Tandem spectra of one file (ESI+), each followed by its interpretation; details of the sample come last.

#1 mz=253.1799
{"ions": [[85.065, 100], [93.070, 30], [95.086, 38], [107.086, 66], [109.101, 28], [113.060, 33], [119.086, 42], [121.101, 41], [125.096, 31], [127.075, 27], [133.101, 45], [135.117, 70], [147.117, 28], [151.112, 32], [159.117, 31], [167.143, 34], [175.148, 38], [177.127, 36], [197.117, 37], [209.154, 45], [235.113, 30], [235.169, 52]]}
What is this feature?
C15H25O3+; most likely C15H24O3 as [M+H]+. No structure assigned. Estimated probability 0.85. Retention 586 s.
Peaks: 235.169 C15H23O2+ loss of H2O; 209.154 C13H21O2+ loss of C2H4O; 197.117 C11H17O3+ loss of C4H8; 177.127 C12H17O+ loss of C3H8O2; 175.148 C13H19+ loss of C2H6O3; 167.143 C11H19O+ loss of C4H6O2; 159.117 C12H15+ loss of C3H10O3; 151.112 C10H15O+; 147.117 C11H15+; 135.117 C10H15+; 133.101 C10H13+; 127.075 C7H11O2+; 125.096 C8H13O+; 119.086 C9H11+; 113.060 C6H9O2+; 109.101 C8H13+; 107.086 C8H11+; 95.086 C7H11+; 93.070 C7H9+; 85.065 C5H9O+

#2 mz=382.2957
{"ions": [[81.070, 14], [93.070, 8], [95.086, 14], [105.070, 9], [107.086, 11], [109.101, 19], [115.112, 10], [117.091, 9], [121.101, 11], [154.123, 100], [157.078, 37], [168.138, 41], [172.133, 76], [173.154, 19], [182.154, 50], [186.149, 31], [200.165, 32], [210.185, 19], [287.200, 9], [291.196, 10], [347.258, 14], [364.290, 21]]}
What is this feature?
Ion formula C22H40NO4+; adduct and structure open. Estimated probability 0.97. Retention 590 s.
Peaks: 347.258 C22H35O3+ loss of H2O + NH3; 287.200 C19H27O2+ loss of C3H13NO2; 210.185 C13H24NO+; 200.165 C11H22NO2+; 186.149 C10H20NO2+; 182.154 C11H20NO+; 173.154 C10H21O2+; 172.133 C9H18NO2+; 168.138 C10H18NO+; 154.123 C9H16NO+; 117.091 C6H13O2+; 115.112 C7H15O+; 109.101 C8H13+; 107.086 C8H11+; 105.070 C8H9+; 95.086 C7H11+; 93.070 C7H9+; 81.070 C6H9+

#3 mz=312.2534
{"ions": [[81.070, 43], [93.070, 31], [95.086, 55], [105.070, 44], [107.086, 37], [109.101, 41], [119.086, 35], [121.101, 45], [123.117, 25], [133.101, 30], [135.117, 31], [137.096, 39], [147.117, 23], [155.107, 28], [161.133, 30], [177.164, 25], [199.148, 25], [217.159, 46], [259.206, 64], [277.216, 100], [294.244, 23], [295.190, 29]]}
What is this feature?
Ion formula C18H34NO3+; adduct and structure open. Estimated probability 1.00. Retention 590 s.
Peaks: 294.244 C18H32NO2+ loss of H2O; 277.216 C18H29O2+ loss of H2O + NH3; 259.206 C18H27O+ loss of 2 H2O + NH3; 217.159 C15H21O+ loss of C3H13NO2; 199.148 C15H19+; 177.164 C13H21+; 161.133 C12H17+; 155.107 C9H15O2+; 147.117 C11H15+; 137.096 C9H13O+; 135.117 C10H15+; 133.101 C10H13+; 123.117 C9H15+; 119.086 C9H11+; 109.101 C8H13+; 107.086 C8H11+; 105.070 C8H9+; 95.086 C7H11+; 93.070 C7H9+; 81.070 C6H9+

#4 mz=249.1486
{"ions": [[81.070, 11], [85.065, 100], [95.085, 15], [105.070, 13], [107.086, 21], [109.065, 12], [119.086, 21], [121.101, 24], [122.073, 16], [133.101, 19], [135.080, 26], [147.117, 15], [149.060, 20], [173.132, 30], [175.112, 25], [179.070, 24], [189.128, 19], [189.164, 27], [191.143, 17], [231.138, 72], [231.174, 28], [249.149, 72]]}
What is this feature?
Ion formula C15H21O3+; adduct and structure open. Estimated probability 1.00. Retention 591 s.
Peaks: 249.149 precursor; 231.138 C15H19O2+ loss of H2O; 191.143 C13H19O+ loss of C2H2O2; 189.128 C13H17O+ loss of C2H4O2; 179.070 C10H11O3+ loss of C5H10; 175.112 C12H15O+ loss of C3H6O2; 173.132 C13H17+ loss of C2H4O3; 149.060 C9H9O2+; 147.117 C11H15+; 135.080 C9H11O+; 133.101 C10H13+; 122.073 C8H10O+•; 119.086 C9H11+; 109.065 C7H9O+; 107.086 C8H11+; 105.070 C8H9+; 95.085 C7H11+; 85.065 C5H9O+; 81.070 C6H9+

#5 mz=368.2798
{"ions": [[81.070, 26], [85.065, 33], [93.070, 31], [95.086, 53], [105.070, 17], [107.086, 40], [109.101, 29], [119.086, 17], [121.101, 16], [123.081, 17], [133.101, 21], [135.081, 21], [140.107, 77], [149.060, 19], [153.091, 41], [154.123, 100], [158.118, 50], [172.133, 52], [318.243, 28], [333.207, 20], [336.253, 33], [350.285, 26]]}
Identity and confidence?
Ion formula C21H38NO4+; adduct and structure open. Estimated probability 0.97. Retention 593 s.
Peaks: 336.253 C20H34NO3+ loss of CH4O; 318.243 C20H32NO2+ loss of CH6O2; 172.133 C9H18NO2+; 158.118 C8H16NO2+; 154.123 C9H16NO+; 153.091 C9H13O2+; 149.060 C9H9O2+; 135.081 C9H11O+; 133.101 C10H13+; 123.081 C8H11O+; 119.086 C9H11+; 109.101 C8H13+; 107.086 C8H11+; 105.070 C8H9+; 95.086 C7H11+; 93.070 C7H9+; 85.065 C5H9O+; 81.070 C6H9+

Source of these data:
Source given for the study: environmental samples
Instrument: Q Exactive
Study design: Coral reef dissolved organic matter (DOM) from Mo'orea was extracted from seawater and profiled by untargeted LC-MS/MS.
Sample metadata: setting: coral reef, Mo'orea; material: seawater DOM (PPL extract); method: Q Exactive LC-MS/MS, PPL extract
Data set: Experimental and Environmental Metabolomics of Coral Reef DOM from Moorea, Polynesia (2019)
